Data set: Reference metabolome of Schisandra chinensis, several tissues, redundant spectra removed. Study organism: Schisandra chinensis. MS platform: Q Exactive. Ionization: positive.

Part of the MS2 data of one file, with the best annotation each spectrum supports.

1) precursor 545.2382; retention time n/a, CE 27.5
491.200=4
451.212=7 <C27H31O6+ loss of C2H6O4>
421.202=4 <C26H29O5+>
373.165=8 <C21H25O6+>
355.153=4
187.112=4
185.096=4
175.112=4
173.096=4
171.081=3
159.080=3
157.101=3
155.085=5 <C12H11+>
145.101=3
143.086=4
137.060=100 <C8H9O2+>
133.102=3
131.086=4
129.070=3
119.086=4 <C9H11+>
109.065=24 <C7H9O+>
105.070=4 <C8H9+>
95.086=4 <C7H11+>
93.070=4 <C7H9+>
91.055=6 <C7H7+>
81.071=88 <C6H9+>
79.055=16 <C6H7+>
69.034=10 <C4H5O+>
Which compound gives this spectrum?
C29H37O10+; most likely C29H36O10 as [M+H]+. No structure assigned.

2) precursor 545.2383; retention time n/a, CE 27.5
527.227=10 <C29H35O9+ loss of H2O>
483.235=2
433.201=3
405.205=3
231.101=3
175.111=2
173.096=4
163.075=2
161.096=2
159.081=2
147.080=3
145.065=2
138.063=3
137.060=100 <C8H9O2+>
119.086=2
117.070=2
109.065=22 <C7H9O+>
105.070=3
95.086=4 <C7H11+>
93.070=2
91.055=5 <C7H7+>
82.074=2
81.071=87 <C6H9+>
79.055=15 <C6H7+>
69.034=10 <C4H5O+>
69.025=4
67.055=2
53.039=2
Annotation?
C29H37O10+; most likely C29H36O10 as [M+H]+. No structure assigned.

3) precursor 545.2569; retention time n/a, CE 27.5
545.257=100 <precursor>
515.248=1 <C23H40NaO11+ loss of CH2O>
413.213=1
383.131=2 <C16H24NaO9+>
335.095=12 <C11H20NaO10+>
333.079=2
275.073=1 <C9H16NaO8+>
251.055=3 <C12H11O6+>
221.079=1 <C10H14NaO4+>
205.050=1 <C11H9O4+>
203.053=1 <C6H12NaO6+>
173.071=1
69.054=1
69.050=1
Identity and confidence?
C24H42NaO12+; most likely C24H42O12 as [M+Na]+. No structure assigned.

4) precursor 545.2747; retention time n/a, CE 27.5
491.250=16
473.236=10
445.241=17
427.225=10
185.096=9 <C13H13O+>
173.097=11 <C12H13O+>
169.101=8 <C13H13+>
157.102=10 <C12H13+>
155.085=9 <C12H11+>
145.101=10 <C11H13+>
143.085=9 <C11H11+>
137.060=100 <C8H9O2+>
135.080=9 <C9H11O+>
133.101=11 <C10H13+>
131.086=13 <C10H11+>
119.086=16 <C9H11+>
111.045=9 <C6H7O2+>
109.065=25 <C7H9O+>
107.086=13 <C8H11+>
105.070=13 <C8H9+>
95.086=16 <C7H11+>
93.070=15 <C7H9+>
91.055=15 <C7H7+>
83.050=11 <C5H7O+>
81.071=89 <C6H9+>
79.055=23 <C6H7+>
69.034=19 <C4H5O+>
67.055=11 <C5H7+>
Which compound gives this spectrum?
C30H41O9+; most likely C30H40O9 as [M+H]+. No structure assigned.

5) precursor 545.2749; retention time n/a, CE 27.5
225.128=36 <C16H17O+>
207.117=36 <C16H15+>
195.117=39 <C15H15+>
193.086=38 <C11H13O3+>
181.101=36 <C14H13+>
169.101=45 <C13H13+>
159.081=38 <C11H11O+>
157.101=57 <C12H13+>
155.085=56 <C12H11+>
147.080=40 <C10H11O+>
145.101=58 <C11H13+>
143.086=53 <C11H11+>
133.101=42 <C10H13+>
133.065=40 <C9H9O+>
131.086=55 <C10H11+>
119.086=100 <C9H11+>
111.045=40 <C6H7O2+>
109.102=56 <C8H13+>
109.065=45 <C7H9O+>
107.086=43 <C8H11+>
105.070=87 <C8H9+>
95.050=41 <C6H7O+>
93.071=54 <C7H9+>
91.055=77 <C7H7+>
83.050=71 <C5H7O+>
81.071=65 <C6H9+>
79.055=54 <C6H7+>
67.055=65 <C5H7+>
What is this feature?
Composition C30H41O9+; not identified further.

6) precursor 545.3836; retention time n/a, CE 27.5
545.383=100 <precursor>
527.374=56 <C33H51O5+ loss of H2O>
453.337=19 <C30H45O3+ loss of C3H8O3>
335.258=20 <C21H35O3+>
301.253=29 <C21H33O+>
267.159=25 <C15H23O4+>
261.222=19 <C18H29O+>
145.101=23 <C11H13+>
133.101=24 <C10H13+>
131.086=36 <C10H11+>
121.101=22 <C9H13+>
119.086=38 <C9H11+>
117.070=23 <C9H9+>
109.101=28 <C8H13+>
107.086=35 <C8H11+>
105.070=47 <C8H9+>
97.102=23 <C7H13+>
95.086=54 <C7H11+>
95.050=26 <C6H7O+>
93.070=51 <C7H9+>
91.055=45 <C7H7+>
83.086=28 <C6H11+>
81.071=75 <C6H9+>
81.034=35 <C5H5O+>
79.055=58 <C6H7+>
69.071=23 <C5H9+>
67.055=88 <C5H7+>
55.055=46 <C4H7+>
Identity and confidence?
Composition C33H53O6+; not identified further.

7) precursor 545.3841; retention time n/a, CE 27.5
545.386=90 <precursor>
527.375=25 <C33H51O5+ loss of H2O>
211.133=48 <C12H19O3+>
193.122=51 <C12H17O2+>
157.101=18 <C12H13+>
147.117=23 <C11H15+>
145.101=20 <C11H13+>
135.117=19 <C10H15+>
133.101=25 <C10H13+>
131.086=29 <C10H11+>
121.101=44 <C9H13+>
119.086=44 <C9H11+>
109.102=22 <C8H13+>
107.086=44 <C8H11+>
105.070=50 <C8H9+>
95.086=55 <C7H11+>
95.050=31 <C6H7O+>
93.070=86 <C7H9+>
91.055=66 <C7H7+>
85.029=28 <C4H5O2+>
83.086=27 <C6H11+>
83.050=15 <C5H7O+>
81.071=100 <C6H9+>
81.034=55 <C5H5O+>
79.055=88 <C6H7+>
69.071=24 <C5H9+>
67.055=91 <C5H7+>
55.055=44 <C4H7+>
Annotation?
Composition C33H53O6+; not identified further.

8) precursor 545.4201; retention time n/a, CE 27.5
527.412=5 <C34H55O4+ loss of H2O>
264.132=5
263.128=100 <C15H19O4+>
221.117=15 <C13H17O3+>
193.123=6 <C12H17O2+>
179.070=4
167.070=20 <C9H11O3+>
165.091=19 <C10H13O2+>
151.075=3
139.075=4
137.060=4 <C8H9O2+>
97.065=34 <C6H9O+>
95.086=2
93.070=2
81.071=4 <C6H9+>
79.055=4 <C6H7+>
69.071=7 <C5H9+>
67.055=2
55.055=2
Identity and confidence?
Composition C34H57O5+; not identified further.

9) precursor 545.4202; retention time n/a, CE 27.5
545.413=3
527.409=5 <C34H55O4+ loss of H2O>
264.131=6
263.128=100 <C15H19O4+>
221.117=13 <C13H17O3+>
219.101=2
193.123=5 <C12H17O2+>
179.070=5 <C10H11O3+>
167.070=19 <C9H11O3+>
165.091=20 <C10H13O2+>
151.075=2
139.076=4 <C8H11O2+>
137.060=5 <C8H9O2+>
97.065=31 <C6H9O+>
95.086=2
93.070=2
81.070=3
79.055=4
69.071=7 <C5H9+>
67.055=3
55.055=2
Best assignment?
Composition C34H57O5+; not identified further. Class: Prenol lipids.

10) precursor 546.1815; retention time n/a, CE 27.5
355.100=3
337.091=27
319.082=3
309.098=24 <C15H17O7+>
291.086=24
273.075=5 <C15H13O5+>
193.071=5 <C7H13O6+>
181.049=9 <C9H9O4+>
175.060=3
163.039=16 <C9H7O3+>
157.050=20 <C7H9O4+>
147.065=4
139.039=61 <C7H7O3+>
135.044=100 <C8H7O2+>
129.055=9 <C6H9O3+>
122.097=14
121.029=34 <C7H5O2+>
117.034=3
111.044=37 <C6H7O2+>
105.070=28 <C8H9+>
95.050=13 <C6H7O+>
93.034=20 <C6H5O+>
89.039=5 <C7H5+>
83.050=54 <C5H7O+>
69.034=7 <C4H5O+>
67.055=7 <C5H7+>
65.040=12 <C5H5+>
55.055=11 <C4H7+>
What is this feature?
C23H32NO14+; most likely C23H28O14 as [M+NH4]+. No structure assigned.

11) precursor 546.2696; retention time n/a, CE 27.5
511.233=6 <C29H35O8+ loss of H2O + NH3>
493.222=12 <C29H33O7+ loss of 2 H2O + NH3>
475.211=8 <C29H31O6+ loss of H9NO3>
465.229=3
451.211=6 <C27H31O6+ loss of C2H9NO3>
449.232=8 <C28H33O5+ loss of CH7NO4>
435.218=4 <C27H31O5+>
433.201=8 <C27H29O5+>
405.205=2
357.169=2
203.070=7 <C12H11O3+>
191.071=3
175.076=5 <C11H11O2+>
163.075=3
155.085=2
147.081=4 <C10H11O+>
145.065=5 <C10H9O+>
138.063=2
137.060=100 <C8H9O2+>
135.080=3
119.086=2
117.070=2
109.065=23 <C7H9O+>
105.070=2
91.055=6 <C7H7+>
81.071=77 <C6H9+>
79.055=12 <C6H7+>
69.034=7 <C4H5O+>
What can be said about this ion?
C29H40NO9+; most likely C29H36O9 as [M+NH4]+. No structure assigned.

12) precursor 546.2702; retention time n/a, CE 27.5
511.232=20 <C29H35O8+ loss of H2O + NH3>
493.221=30
475.209=5
467.242=14 <C28H35O6+ loss of CH5NO3>
451.211=34 <C27H31O6+ loss of C2H9NO3>
447.215=7
433.201=5 <C27H29O5+>
421.238=5 <C27H33O4+>
375.178=7
357.170=11 <C21H25O5+>
330.180=5
315.159=7 <C19H23O4+>
233.116=7
216.115=4
190.135=10 <C13H18O+•>
189.128=5 <C13H17O+>
175.112=7 <C12H15O+>
173.096=11 <C12H13O+>
169.101=6 <C13H13+>
155.085=7 <C12H11+>
137.060=100 <C8H9O2+>
109.065=28 <C7H9O+>
95.086=4 <C7H11+>
91.055=4 <C7H7+>
81.071=89 <C6H9+>
79.055=18 <C6H7+>
69.034=8 <C4H5O+>
69.030=10
What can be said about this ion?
C29H40NO9+; most likely C29H36O9 as [M+NH4]+. No structure assigned.

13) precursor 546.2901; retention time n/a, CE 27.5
349.200=7 <C20H29O5+>
235.169=100 <C15H23O2+>
217.159=26 <C15H21O+>
189.164=15 <C14H21+>
163.061=6 <C6H11O5+>
147.117=7 <C11H15+>
145.050=23 <C6H9O4+>
137.060=11 <C8H9O2+>
133.101=16 <C10H13+>
133.050=29 <C5H9O4+>
127.039=14 <C6H7O3+>
119.086=11 <C9H11+>
115.039=23 <C5H7O3+>
109.101=8 <C8H13+>
107.086=8 <C8H11+>
105.070=9 <C8H9+>
97.029=42 <C5H5O2+>
95.086=17 <C7H11+>
93.070=9 <C7H9+>
85.029=54 <C4H5O2+>
81.071=19 <C6H9+>
79.055=7 <C6H7+>
73.029=33 <C3H5O2+>
69.034=27 <C4H5O+>
67.055=6 <C5H7+>
61.029=8 <C2H5O2+>
57.034=22 <C3H5O+>
55.019=10 <C3H3O+>
Annotation?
C26H44NO11+; most likely C26H40O11 as [M+NH4]+. No structure assigned.

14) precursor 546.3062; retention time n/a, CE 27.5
453.264=84 <C28H37O5+ loss of C2H7NO3>
435.254=100 <C28H35O4+>
417.241=84
407.260=19
389.246=22
377.209=20
321.186=20 <C22H25O2+>
295.169=38 <C20H23O2+>
277.158=21
251.179=25
207.117=27 <C16H15+>
195.117=23 <C15H15+>
193.101=27 <C15H13+>
183.118=24 <C14H15+>
171.117=27 <C13H15+>
159.117=23 <C12H15+>
157.102=25 <C12H13+>
155.086=25 <C12H11+>
145.101=23 <C11H13+>
143.085=24 <C11H11+>
133.101=24 <C10H13+>
123.081=24 <C8H11O+>
119.086=34 <C9H11+>
105.070=26 <C8H9+>
95.086=42 <C7H11+>
93.071=29 <C7H9+>
91.055=22 <C7H7+>
55.055=20 <C4H7+>
Annotation?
Composition C30H44NO8+; not identified further.

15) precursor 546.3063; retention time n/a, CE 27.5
453.264=75 <C28H37O5+ loss of C2H7NO3>
435.253=100 <C28H35O4+>
417.242=62 <C28H33O3+>
409.238=15 <C26H33O4+>
407.259=17 <C27H35O3+>
391.224=16
295.171=24 <C20H23O2+>
223.148=15 <C17H19+>
209.133=20 <C16H17+>
207.117=15 <C16H15+>
195.117=15 <C15H15+>
183.117=16 <C14H15+>
181.101=16 <C14H13+>
171.117=20 <C13H15+>
169.101=16 <C13H13+>
157.101=21 <C12H13+>
145.101=18 <C11H13+>
143.086=22 <C11H11+>
133.101=16 <C10H13+>
123.081=14 <C8H11O+>
119.086=19 <C9H11+>
107.086=17 <C8H11+>
105.070=21 <C8H9+>
95.086=45 <C7H11+>
93.070=21 <C7H9+>
81.071=15 <C6H9+>
69.073=29
67.055=21 <C5H7+>
What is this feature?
Composition C30H44NO8+; not identified further.

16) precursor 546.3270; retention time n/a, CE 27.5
511.289=41
405.300=41 <C25H41O4+>
301.165=100 <C15H25O6+>
285.169=80 <C15H25O5+>
211.133=96 <C12H19O3+>
193.122=72 <C12H17O2+>
157.101=29 <C12H13+>
147.117=30 <C11H15+>
133.101=28 <C10H13+>
129.055=52 <C6H9O3+>
119.086=48 <C9H11+>
111.081=27 <C7H11O+>
107.086=33 <C8H11+>
105.070=48 <C8H9+>
95.086=39 <C7H11+>
95.050=54 <C6H7O+>
93.070=39 <C7H9+>
91.055=69 <C7H7+>
85.029=41 <C4H5O2+>
83.086=41 <C6H11+>
83.050=35 <C5H7O+>
81.071=80 <C6H9+>
81.034=100 <C5H5O+>
79.055=79 <C6H7+>
67.055=67 <C5H7+>
57.034=43 <C3H5O+>
55.055=47 <C4H7+>
55.019=31 <C3H3O+>
What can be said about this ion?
C27H48NO10+; most likely C27H44O10 as [M+NH4]+. No structure assigned.

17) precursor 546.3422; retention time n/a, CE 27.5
479.280=46 <C30H39O5+ loss of CH9NO2>
461.268=88 <C30H37O4+ loss of CH11NO3>
443.258=22 <C30H35O3+>
405.298=10
343.189=22
325.180=100 <C21H25O3+>
226.135=11 <C16H18O+•>
225.127=12 <C16H17O+>
221.133=10 <C17H17+>
207.117=11 <C16H15+>
185.096=15 <C13H13O+>
171.117=13 <C13H15+>
169.101=10 <C13H13+>
159.080=11 <C11H11O+>
157.101=17 <C12H13+>
145.101=11 <C11H13+>
143.086=10 <C11H11+>
135.080=9 <C9H11O+>
133.101=14 <C10H13+>
119.086=17 <C9H11+>
111.044=13 <C6H7O2+>
109.065=18 <C7H9O+>
107.086=11 <C8H11+>
105.070=14 <C8H9+>
95.086=25 <C7H11+>
93.071=15 <C7H9+>
91.055=10 <C7H7+>
83.050=23 <C5H7O+>
Annotation?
C31H48NO7+; most likely C31H44O7 as [M+NH4]+. No structure assigned.

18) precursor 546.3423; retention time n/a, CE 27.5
493.258=30
479.277=40
461.269=84 <C30H37O4+ loss of CH11NO3>
419.257=32
325.180=100 <C21H25O3+>
239.143=42 <C17H19O+>
195.117=42 <C15H15+>
183.117=35 <C14H15+>
171.117=31 <C13H15+>
161.096=33 <C11H13O+>
157.101=58 <C12H13+>
145.101=48 <C11H13+>
143.086=43 <C11H11+>
133.101=51 <C10H13+>
131.086=41 <C10H11+>
123.081=31 <C8H11O+>
119.086=44 <C9H11+>
111.081=27 <C7H11O+>
107.086=44 <C8H11+>
105.070=45 <C8H9+>
95.086=49 <C7H11+>
93.071=46 <C7H9+>
91.055=43 <C7H7+>
83.050=34 <C5H7O+>
81.071=44 <C6H9+>
79.055=37 <C6H7+>
67.055=45 <C5H7+>
55.055=32 <C4H7+>
What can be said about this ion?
C31H48NO7+; most likely C31H44O7 as [M+NH4]+. No structure assigned.

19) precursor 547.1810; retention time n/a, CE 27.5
385.128=77 <C21H21O7+>
367.118=18 <C21H19O6+>
357.133=66 <C20H21O6+>
343.118=91 <C19H19O6+>
341.102=70 <C19H17O6+>
328.094=21 <C18H16O6+•>
325.107=46 <C19H17O5+>
313.107=25 <C18H17O5+>
312.098=23
311.091=94 <C18H15O5+>
310.083=19 <C18H14O5+•>
296.068=21 <C17H12O5+•>
293.081=19 <C18H13O4+>
283.097=17 <C17H15O4+>
282.052=17 <C16H10O5+•>
268.073=26 <C16H12O4+•>
251.070=20 <C16H11O3+>
207.102=100 <C12H15O3+>
147.081=21 <C10H11O+>
132.057=37 <C9H8O+•>
127.039=41 <C6H7O3+>
119.049=21 <C8H7O+>
109.029=29 <C6H5O2+>
99.045=19 <C5H7O2+>
97.029=28 <C5H5O2+>
85.029=56 <C4H5O2+>
81.034=25 <C5H5O+>
69.034=45 <C4H5O+>
What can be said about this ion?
Composition C27H31O12+; not identified further.

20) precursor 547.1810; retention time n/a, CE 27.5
385.128=77 <C21H21O7+>
367.118=18 <C21H19O6+>
357.133=66 <C20H21O6+>
343.118=91 <C19H19O6+>
341.102=70 <C19H17O6+>
328.094=21 <C18H16O6+•>
325.107=46 <C19H17O5+>
313.107=25 <C18H17O5+>
312.098=23
311.091=94 <C18H15O5+>
310.083=19 <C18H14O5+•>
296.068=21 <C17H12O5+•>
293.081=19 <C18H13O4+>
283.097=17 <C17H15O4+>
282.052=17 <C16H10O5+•>
268.073=26 <C16H12O4+•>
251.070=20 <C16H11O3+>
207.102=100 <C12H15O3+>
147.081=21 <C10H11O+>
132.057=37 <C9H8O+•>
127.039=41 <C6H7O3+>
119.049=21 <C8H7O+>
109.029=29 <C6H5O2+>
99.045=19 <C5H7O2+>
97.029=28 <C5H5O2+>
85.029=56 <C4H5O2+>
81.034=25 <C5H5O+>
69.034=45 <C4H5O+>
Annotation?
Composition C27H31O12+; not identified further.

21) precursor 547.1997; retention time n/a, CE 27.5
547.199=56 <precursor>
386.151=5
385.147=99 <C16H26NaO9+>
238.180=3
224.097=2
223.094=100 <C10H16NaO4+>
209.154=3
185.042=2
160.076=43
146.060=2
132.081=3
85.029=2
Best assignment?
C22H36NaO14+; most likely C22H36O14 as [M+Na]+. No structure assigned.

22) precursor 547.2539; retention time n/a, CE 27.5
529.243=100 <C29H37O9+ loss of H2O>
511.233=78 <C29H35O8+ loss of 2 H2O>
493.222=60 <C29H33O7+ loss of 3 H2O>
483.238=13 <C28H35O7+ loss of CH2O2 + H2O>
469.222=11 <C27H33O7+ loss of C2H6O3>
467.243=43 <C28H35O6+ loss of CH4O4>
451.211=16 <C27H31O6+ loss of C2H8O4>
303.122=10
221.116=14
195.102=48 <C11H15O3+>
187.112=12 <C13H15O+>
173.096=17 <C12H13O+>
169.101=16 <C13H13+>
159.080=10 <C11H11O+>
155.086=14 <C12H11+>
149.096=35 <C10H13O+>
147.081=13 <C10H11O+>
145.101=10 <C11H13+>
143.086=12 <C11H11+>
139.075=25 <C8H11O2+>
135.081=15 <C9H11O+>
129.070=10 <C10H9+>
123.081=11 <C8H11O+>
121.065=16 <C8H9O+>
109.065=19 <C7H9O+>
105.070=13 <C8H9+>
91.055=10 <C7H7+>
69.034=43 <C4H5O+>
Identity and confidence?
Composition C29H39O10+; not identified further.
